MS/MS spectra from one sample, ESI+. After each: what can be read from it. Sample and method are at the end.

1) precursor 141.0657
56.9653/35,72.9374/32,81.0448/124 "C4H5N2+",82.0139/27,95.0603/218 "C5H7N2+",96.0443/282 "C5H6NO+",96.0684/54,96.0806/28,97.0475/27,98.9842/26,100.0243/133,101.0083/26,105.0031/31,113.9636/34,118.0348/43,119.0188/84,122.0431/48,122.0711/58,123.0551/51 "C6H7N2O+",124.0391/26 "C6H6NO2+",128.0191/58,141.0656/1000 "C6H9N2O2+ precursor"
-> Likely formula C6H8N2O2 ([M+H]+, ion C6H9N2O2+). Confidence 0.96. It comes off at 19 s.
Structure candidates for C6H8N2O2 [M+H]+, most likely first: imidazole propionate, O=C(O)CCc1c[nH]cn1 0.48 | 2-(1,2-dihydropyrazin-2-yl)acetic acid, O=C(O)CC1C=NC=CN1 0.05 | other 0.47

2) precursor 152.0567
108.0806/6,109.0510/11 "C4H5N4+",110.0348/106 "C4H4N3O+",124.0755/6,128.0453/45,134.0598/10,135.0299/59 "C5H3N4O+",136.0140/11,152.0567/1000 "C5H6N5O+ precursor"
-> Ion formula C5H6N5O+; adduct and structure open. Class: Imidazopyrimidines. Confidence 1.00. It comes off at 22 s.

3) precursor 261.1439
69.0701/43 "C5H9+",70.0652/34,84.0444/38,84.0808/340 "C5H10N+",86.0965/1000 "C5H12N+",87.0995/27,100.0753/31,101.0597/58 "C5H9O2+",102.0546/30,112.0757/40,116.0701/34,129.1021/86 "C6H13N2O+",130.0498/51 "C5H8NO3+",130.0862/127 "C6H12NO2+",142.0857/25,144.1022/49 "C7H14NO2+",147.1126/68 "C6H15N2O2+",148.0603/218 "C5H10NO4+",168.0645/32,215.1385/50 "C10H19N2O3+",244.0997/81,261.1441/156 "C11H21N2O5+ precursor"
-> Likely formula C11H20N2O5 ([M+H]+, ion C11H21N2O5+). Class: Carboxylic acids and derivatives. Confidence 0.96. It comes off at 24 s.
Structure candidates for C11H20N2O5 [M+H]+, most likely first: Leu-Glu, CC(C)CC(N)C(=O)NC(CCC(=O)O)C(=O)O 0.11 | Isoleucylglutamate, CCC(C)C(N)C(=O)NC(CCC(=O)O)C(=O)O 0.05 | other 0.84

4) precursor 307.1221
70.0654/64 "C4H8N+",72.0813/24,84.0809/432 "C5H10N+",110.0713/51 "C5H8N3+",116.0705/21,122.0713/454 "C6H8N3+",130.0862/71 "C6H12NO2+",132.0841/654 "C6H14NS+",144.0477/372 "C6H10NOS+",164.0818/1000 "C8H10N3O+",261.1349/46 "C13H17N4O2+"
-> Likely formula C14H19N4O2S ([M]+, ion C14H19N4O2S+). Confidence 0.98. It comes off at 25 s.
Structure candidates for C14H19N4O2S [M]+, most likely first: CC(=O)OCCc1sc[n+](Cc2cnc(C)nc2N)c1C 0.23 | CC(=O)Nc1nc(C)ncc1C[n+]1csc(CCO)c1C (in silico) 0.13 | CC(=O)Nc1ccc(C[n+]2csc(CCO)c2C)c(N)n1 0.04 | other 0.60

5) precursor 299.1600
55.0547/108 "C4H7+",70.0654/296 "C4H8N+",72.0810/98 "C4H10N+",84.0445/52 "C4H6NO+",84.0809/581 "C5H10N+",86.0966/59 "C5H12N+",101.0595/183 "C5H9O2+",110.0711/212,116.0707/114 "C5H10NO2+",120.0807/118 "C8H10N+",130.0862/181 "C6H12NO2+",136.0618/172,152.0706/116 "C8H10NO2+",163.0863/57 "C9H11N2O+",164.0703/59 "C9H10NO2+",181.0970/161 "C9H13N2O2+",199.1083/57 "C9H15N2O3+",227.1393/105 "C11H19N2O3+",252.1702/54,254.1325/105,281.1503/118 "C14H21N2O4+",299.1606/1000 "C14H23N2O5+ precursor"
-> Ion formula C14H23N2O5+; adduct and structure open. Confidence 0.97. It comes off at 29 s.

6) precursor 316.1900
70.0657/153 "C4H8N+",84.0810/319 "C5H10N+",86.0600/1000 "C4H8NO+",86.0968/146 "C5H12N+",103.9770/62,116.0707/107 "C5H10NO2+",117.1338/67,120.8479/65,121.9632/74,128.0710/274 "C6H10NO2+",133.0325/86,153.1032/92,154.0868/259 "C8H12NO2+",172.0962/879 "C8H14NO3+",189.1245/302,274.0492/67,316.1912/150 "C19H26NO3+ precursor"
-> Level 4: C19H25NO3 | [M+H]+. It comes off at 39 s.

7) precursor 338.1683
53.9691/47,70.0653/176 "C4H8N+",80.9529/48,84.0808/254 "C5H10N+",160.0753/59 "C10H10NO+",185.8602/58,208.0982/57,219.1083/60,338.1681/1000 "C14H25N3NaO5+ precursor"
-> Likely formula C14H25N3O5 ([M+Na]+, ion C14H25N3NaO5+). Another ion of the same compound would help confirm this. Confidence 0.91. It comes off at 40 s.

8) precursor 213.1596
69.0701/41 "C5H9+",70.0654/411 "C4H8N+",72.0810/437 "C4H10N+",84.0808/89 "C5H10N+",86.0965/1000 "C5H12N+",88.0758/76 "C4H10NO+",114.0549/39,116.0706/135 "C5H10NO2+",126.0914/30,140.9997/28,167.1172/26,168.0659/38,172.9424/22,184.0965/223,185.1001/90,185.1649/71 "C10H21N2O+",213.1599/34 "C11H21N2O2+ precursor"
-> Ion formula C11H21N2O2+; adduct and structure open. Class: Carboxylic acids and derivatives. Confidence 1.00. It comes off at 40 s.

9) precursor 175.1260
70.0654/26,75.0265/1000 "C3H7S+",125.0027/27,132.0805/22,175.1265/261 "C8H19N2S+ precursor"
-> Likely formula C8H18N2S ([M+H]+, ion C8H19N2S+). Confidence 0.95. It comes off at 59 s.

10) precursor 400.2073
59.0788/58,70.0652/96 "C4H8N+",84.0808/98 "C5H10N+",110.0711/506 "C5H8N3+",156.0768/77 "C6H10N3O2+",354.2019/168 "C17H28N3O5+",400.2076/1000 "C18H30N3O7+ precursor"
-> Tentative composition C18H30N3O7+. Another ion of the same compound would help confirm this. Confidence 0.60. It comes off at 116 s.

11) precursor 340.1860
68.8976/63,76.9710/61,83.9527/51,84.0808/100 "C5H10N+",86.0969/68 "C5H12N+",156.0773/82 "C6H10N3O2+",180.1016/132 "C10H14NO2+",223.1073/1000 "C11H15N2O3+",248.9789/66,294.1801/213 "C15H24N3O3+",322.1642/67,340.1852/315 "C16H26N3O5+ precursor"
-> Tentative composition C16H26N3O5+. Confidence 0.70. It comes off at 120 s.

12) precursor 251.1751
53.9830/28,84.0809/60 "C5H10N+",84.9600/40,101.0601/56 "C5H9O2+",105.9132/36,151.1229/176 "C9H15N2+",251.1752/1000 "C14H23N2O2+ precursor"
-> Ion formula C14H23N2O2+; adduct and structure open. Confidence 0.98. It comes off at 120 s.

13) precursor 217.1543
55.0545/63 "C4H7+",72.0810/1000 "C4H10N+",86.0962/83 "C5H12N+",109.0329/67,128.1351/60,144.0811/150,146.1168/73 "C7H16NO2+",157.0259/102,158.1173/104 "C8H16NO2+",194.9438/335
-> Likely formula C10H20N2O3 ([M+H]+, ion C10H21N2O3+). Class: Carboxylic acids and derivatives. Confidence 0.95. It comes off at 121 s.

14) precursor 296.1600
70.0653/17 "C4H8N+",72.0808/15 "C4H10N+",82.0653/13 "C5H8N+",84.0809/98 "C5H10N+",86.0963/25 "C5H12N+",110.0712/18 "C5H8N3+",130.0856/19 "C6H12NO2+",134.0961/59 "C9H12N+",162.1024/173 "C9H12N3+",164.0686/12,177.9564/12,197.1289/26 "C10H17N2O2+",262.7595/14,278.1485/16 "C14H20N3O3+",296.1595/1000 "C14H22N3O4+ precursor"
-> Tentative composition C14H22N3O4+. Confidence 0.60. It comes off at 140 s.

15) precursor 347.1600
70.0655/66 "C4H8N+",72.0813/44 "C4H10N+",84.0811/218 "C5H10N+",86.0965/107 "C5H12N+",116.0705/38 "C5H10NO2+",121.0653/36 "C8H9O+",123.0431/43 "C7H7O2+",132.0482/35,175.0538/36,247.1051/55,329.1495/59 "C18H21N2O4+",347.1586/1000 "C18H23N2O5+ precursor"
-> Tentative composition C18H23N2O5+. Another ion of the same compound would help confirm this. Confidence 0.56. It comes off at 147 s.

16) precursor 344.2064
70.0655/73 "C4H8N+",72.0812/31 "C4H10N+",84.0808/197 "C5H10N+",86.0964/73 "C5H12N+",95.0604/25,100.0757/77 "C5H10NO+",101.0598/83 "C5H9O2+",112.0756/272 "C6H10NO+",113.0703/31,118.0863/128 "C5H12NO2+",123.0439/26 "C7H7O2+",130.0860/137 "C6H12NO2+",140.0706/77 "C7H10NO2+",145.1010/81 "C11H13+",149.0969/26 "C10H13O+",163.1118/33 "C11H15O+",173.0960/24 "C12H13O+",191.1064/32,290.1759/27 "C17H24NO3+",308.1844/26 "C17H26NO4+",326.1960/89 "C17H28NO5+",344.2071/1000 "C17H30NO6+ precursor"
-> Level 4: C17H29NO6 | [M+H]+. It comes off at 148 s.

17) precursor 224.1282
55.0548/75 "C4H7+",81.0700/92 "C6H9+",82.0652/59 "C5H8N+",85.0651/71 "C5H9O+",94.0650/228 "C6H8N+",95.0489/78 "C6H7O+",95.0854/184 "C7H11+",96.0807/229 "C6H10N+",101.0596/87 "C5H9O2+",105.0697/55 "C8H9+",108.0807/81 "C7H10N+",124.0756/159 "C7H10NO+",134.0960/89 "C9H12N+",150.1283/64 "C10H16N+",160.1124/226 "C11H14N+",162.1275/69 "C11H16N+",163.1481/59,178.1224/607 "C11H16NO+",180.1387/75 "C11H18NO+",206.1173/430 "C12H16NO2+",207.1142/69,224.1279/1000 "C12H18NO3+ precursor"
-> Ion formula C12H18NO3+; adduct and structure open. Confidence 0.99. It comes off at 153 s.

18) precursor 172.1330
55.0546/66 "C4H7+",56.0499/396 "C3H6N+",67.0545/156 "C5H7+",69.0701/180 "C5H9+",72.0445/166 "C3H6NO+",89.0709/178,89.9397/67,91.0541/103 "C7H7+",93.0697/75 "C7H9+",95.0853/124 "C7H11+",107.9503/68,109.1011/532 "C8H13+",111.1165/56 "C8H15+",119.0854/126 "C9H11+",125.9609/72,130.9662/183,136.1118/68 "C9H14N+",137.0958/106 "C9H13O+",145.1011/49,148.9770/357,154.1224/1000 "C9H16NO+",172.1330/268 "C9H18NO2+ precursor"
-> Likely formula C9H17NO2 ([M+H]+, ion C9H18NO2+). Confidence 0.80. It comes off at 159 s.
Structure candidates for C9H17NO2 [M+H]+, most likely first: gabapentin, NCC1(CC(=O)O)CCCCC1 0.35 | other 0.65

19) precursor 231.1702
55.0547/94 "C4H7+",70.0655/47 "C4H8N+",72.0810/1000 "C4H10N+",84.0806/71 "C5H10N+",86.0965/188 "C5H12N+",105.0700/25,112.0755/108,114.1274/27,117.0703/24,129.0691/26,131.0860/38,132.1017/88 "C6H14NO2+",143.0863/23,185.1317/165,196.1697/22,202.9413/22,213.1277/27,214.1803/98
-> Formula C11H22N2O3, ion [M+H]+. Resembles ValylIsoleucine (O=C(O)C(NC(=O)C(N)C(C)C)C(C)CC) but not peak for peak; possibly an isomer. Class: Organic acids and derivatives / Carboxylic acids and derivatives. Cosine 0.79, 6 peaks. It comes off at 161 s.

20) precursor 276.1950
55.0546/37 "C4H7+",62.0610/7,83.0491/10,84.0807/19 "C5H10N+",86.0963/18 "C5H12N+",95.0856/10,101.0596/47 "C5H9O2+",105.0696/12 "C8H9+",107.0857/16 "C8H11+",109.1012/10,119.0861/11,126.1270/8,133.1008/12 "C10H13+",176.1431/271 "C12H18N+",177.1463/13,187.8958/8,193.8643/10,276.1952/1000 "C17H26NO2+ precursor"
-> Ion formula C17H26NO2+; adduct and structure open. Confidence 0.99. It comes off at 192 s.

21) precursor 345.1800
51.9370/29,64.9374/36,69.0705/50 "C5H9+",70.0654/67 "C4H8N+",72.0811/54 "C4H10N+",79.0007/31,79.9461/33,84.0809/212 "C5H10N+",93.0702/44 "C7H9+",99.0805/49 "C6H11O+",105.0700/44 "C8H9+",109.0649/44 "C7H9O+",130.0648/44 "C9H8N+",130.0866/45 "C6H12NO2+",144.1156/39,228.0482/89,299.1041/46,310.1438/208 "C19H20NO3+",328.1540/1000 "C19H22NO4+",345.1762/157
-> Ion formula C19H25N2O4+; adduct and structure open. Class: Phenanthrenes and derivatives. Confidence 0.99. It comes off at 198 s.

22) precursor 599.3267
84.0810/46 "C5H10N+",87.0676/30,110.0712/1000 "C5H8N3+",156.0774/50,193.1231/31,211.1323/45 "C12H19O3+",271.1054/51,407.3386/30,438.2943/502 "C21H39F3N3O3+",581.3163/52 "C27H40F3N8O3+",599.3252/486 "C27H42F3N8O4+ precursor"
-> Level 4: C27H41F3N8O4 | [M+H]+. It comes off at 215 s.

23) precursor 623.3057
55.0547/93 "C4H7+",70.0655/73 "C4H8N+",83.0855/95 "C6H11+",86.0967/62 "C5H12N+",122.0600/88 "C7H8NO+",124.0758/80 "C7H10NO+",126.0915/541 "C7H12NO+",148.0755/126 "C9H10NO+",154.0861/74 "C8H12NO2+",166.0862/1000 "C9H12NO2+",174.0549/311 "C10H8NO2+",180.1026/61 "C10H14NO2+",289.1532/61 "C16H21N2O3+",299.1386/248 "C17H19N2O3+",307.1657/222 "C16H23N2O4+",313.1546/288 "C18H21N2O3+",339.1335/514 "C19H19N2O4+",340.1394/76,437.8866/68,438.2391/250 "C25H32N3O4+",465.2198/77,605.2959/348 "C33H41N4O7+"
-> Likely formula C33H42N4O8 ([M+H]+, ion C33H43N4O8+). Class: Tetrapyrroles and derivatives. Confidence 0.91. It comes off at 228 s.

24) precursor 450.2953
55.0545/12,67.0546/14,81.0700/37 "C6H9+",83.0603/34 "C4H7N2+",83.0855/12,84.0807/26,93.0697/13,95.0603/78 "C5H7N2+",95.0853/11 "C7H11+",105.0697/12,110.0712/562 "C5H8N3+",112.0870/47 "C5H10N3+",136.0616/141,156.0768/254 "C6H10N3O2+",366.1458/20,404.2907/180 "C23H38N3O3+",405.2903/30,406.3054/24,450.2955/1000 "C24H40N3O5+ precursor"
-> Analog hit: FA 18:2 amide of histidine | [M+H]+ | delta +31.9898 | +O2. 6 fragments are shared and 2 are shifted. Likely C24H39N3O5, observed as [M+H]+. Treat the relationship as a lead only. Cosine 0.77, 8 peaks. It comes off at 233 s.

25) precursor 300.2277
55.0547/29 "C4H7+",67.0543/31 "C5H7+",70.0653/26 "C4H8N+",81.0701/45 "C6H9+",84.0808/34 "C5H10N+",87.0442/138 "C4H7O2+",93.0700/28 "C7H9+",95.0856/31 "C7H11+",105.0694/29 "C8H9+",107.0853/36 "C8H11+",119.0854/40 "C9H11+",121.1011/47 "C9H13+",128.1435/271 "C8H18N+",145.1007/30 "C11H13+",157.1011/29 "C12H13+",159.1171/34 "C12H15+",173.1322/36 "C13H17+",241.0867/90,253.1973/26,268.2007/34 "C14H26N3O2+",282.2163/239 "C15H28N3O2+",300.2276/1000 "C15H30N3O3+ precursor"
-> Formula only (level 4): C15H29N3O3, [M+H]+. It comes off at 246 s.

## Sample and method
Source: Mus musculus
MS platform: Q Exactive
Preparation in this study: Stool extracted with methanol-water (1:1); LC-MS/MS on Q Exactive, C18 reverse phase column, positive mode, sulfa drug internal standards.
Sample: strain: C57BL/6N; method: C18 reverse phase, positive mode, Q Exactive; sleep: sleep deprivation; material: stool; extract: methanol-water (1:1); treatment: MV; latitude and longitude as deposited: 42.06 N, 87.67 W; time: post stress
Dataset: ONR Primary - Stool
